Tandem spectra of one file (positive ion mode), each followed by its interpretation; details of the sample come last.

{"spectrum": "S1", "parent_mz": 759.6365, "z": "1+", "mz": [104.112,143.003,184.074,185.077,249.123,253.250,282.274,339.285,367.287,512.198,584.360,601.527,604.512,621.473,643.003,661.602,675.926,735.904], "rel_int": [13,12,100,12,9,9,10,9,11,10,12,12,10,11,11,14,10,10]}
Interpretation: Fragments are those of a sphingomyelin. Mass fits SM 38:1;O2, C43H87N2O6P, as [M+H]+. tR 524 s.
Fragment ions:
- 661.602 C38H82N2O4P+ loss of C5H6O2
- 604.512 C34H71NO5P+

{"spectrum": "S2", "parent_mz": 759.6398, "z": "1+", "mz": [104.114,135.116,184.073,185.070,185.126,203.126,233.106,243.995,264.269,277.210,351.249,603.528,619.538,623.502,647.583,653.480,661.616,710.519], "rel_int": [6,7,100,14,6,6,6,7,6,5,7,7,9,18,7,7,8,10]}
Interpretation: sphingomyelin; SM 38:1;O2; C43H87N2O6P; [M+H]+. tR 554 s.
Fragment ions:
- 647.583 C37H80N2O4P+
- 619.538 C36H76O5P+
- 264.269 C18H34N+
- 184.073 C5H15NO4P+
- 135.116 C10H15+

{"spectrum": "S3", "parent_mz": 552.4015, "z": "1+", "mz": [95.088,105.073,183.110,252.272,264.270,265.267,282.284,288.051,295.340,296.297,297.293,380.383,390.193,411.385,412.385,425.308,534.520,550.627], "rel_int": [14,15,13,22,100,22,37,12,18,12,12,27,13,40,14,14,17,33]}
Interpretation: LPE 23:0, C28H58NO7P, [M+H]+; lysophosphatidylethanolamine by its class-specific fragments. tR 561 s.
Fragment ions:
- 411.385 C26H51O3+
- 296.297 C19H38NO+
- 264.270 C18H34N+

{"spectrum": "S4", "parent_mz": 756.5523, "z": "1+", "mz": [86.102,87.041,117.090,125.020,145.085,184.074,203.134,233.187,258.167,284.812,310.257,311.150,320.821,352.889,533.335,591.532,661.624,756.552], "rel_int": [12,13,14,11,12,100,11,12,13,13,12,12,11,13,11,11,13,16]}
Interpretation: Fragments are those of a phosphatidylcholine. Mass fits PC 34:3, C42H78NO8P, as [M+H]+. tR 601 s.
Fragment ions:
- 756.552 C42H79NO8P+ (precursor)
- 184.074 C5H15NO4P+
- 145.085 C7H13O3+
- 117.090 C6H13O2+

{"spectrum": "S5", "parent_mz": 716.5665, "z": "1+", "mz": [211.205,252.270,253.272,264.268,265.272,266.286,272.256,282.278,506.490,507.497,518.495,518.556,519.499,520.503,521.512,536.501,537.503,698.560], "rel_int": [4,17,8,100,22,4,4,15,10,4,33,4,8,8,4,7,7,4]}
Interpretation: C40H78NO9+; most likely C40H77NO9 as [M+H]+. No structure assigned. Class: Sphingolipids. tR 638 s.
Fragment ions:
- 698.560 C40H76NO8+ loss of H2O
- 537.503 C38H65O+
- 536.501 C34H66NO3+
- 518.495 C34H64NO2+
- 506.490 C33H64NO2+
- 282.278 C18H36NO+
- 264.268 C18H34N+
- 252.270 C17H34N+

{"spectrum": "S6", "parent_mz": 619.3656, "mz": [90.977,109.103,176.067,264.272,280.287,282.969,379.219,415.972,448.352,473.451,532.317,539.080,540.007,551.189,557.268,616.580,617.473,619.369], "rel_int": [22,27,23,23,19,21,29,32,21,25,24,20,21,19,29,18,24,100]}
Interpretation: Not annotated. tR 676 s.

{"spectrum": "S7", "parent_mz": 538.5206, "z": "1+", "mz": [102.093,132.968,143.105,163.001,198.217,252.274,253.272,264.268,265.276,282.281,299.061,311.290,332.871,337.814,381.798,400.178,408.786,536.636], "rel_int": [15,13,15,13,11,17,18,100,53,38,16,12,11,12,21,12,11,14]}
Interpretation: [M+H]+ of Cer 18:1;O2/16:0, C34H67NO3 (rule-based lipid annotation). tR 746 s.
Fragment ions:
- 282.281 C18H36NO+
- 264.268 C18H34N+

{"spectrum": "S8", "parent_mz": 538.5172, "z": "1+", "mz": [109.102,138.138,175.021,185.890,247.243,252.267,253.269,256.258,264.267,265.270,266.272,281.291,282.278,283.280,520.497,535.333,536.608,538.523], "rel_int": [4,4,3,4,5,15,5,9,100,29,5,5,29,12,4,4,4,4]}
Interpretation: Head-group and chain ions give ceramide: Cer 18:1;O2/16:0, C34H67NO3, [M+H]+. tR 749 s.
Fragment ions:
- 538.523 C34H68NO3+ (precursor)
- 282.278 C18H36NO+
- 264.267 C18H34N+
- 252.267 C17H34N+
- 247.243 C18H31+

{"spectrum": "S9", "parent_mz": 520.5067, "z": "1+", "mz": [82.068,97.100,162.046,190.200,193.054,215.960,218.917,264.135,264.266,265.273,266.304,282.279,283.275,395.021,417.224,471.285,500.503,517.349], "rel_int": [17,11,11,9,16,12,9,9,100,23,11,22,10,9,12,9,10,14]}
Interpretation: Fragments are those of a ceramide. Mass fits Cer 18:1;O2/16:0, C34H67NO3, as [M+H-H2O]+. tR 750 s.
Fragment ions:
- 282.279 C18H36NO+
- 97.100 C7H13+

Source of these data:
Acquired on: maXis
Study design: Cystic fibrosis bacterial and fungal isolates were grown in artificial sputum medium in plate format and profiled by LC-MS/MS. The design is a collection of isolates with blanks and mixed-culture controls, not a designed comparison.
Run type: blank
Data set: CF Strains ASM Media
Tags: Cystic Fibrosis, isolates, pathogen
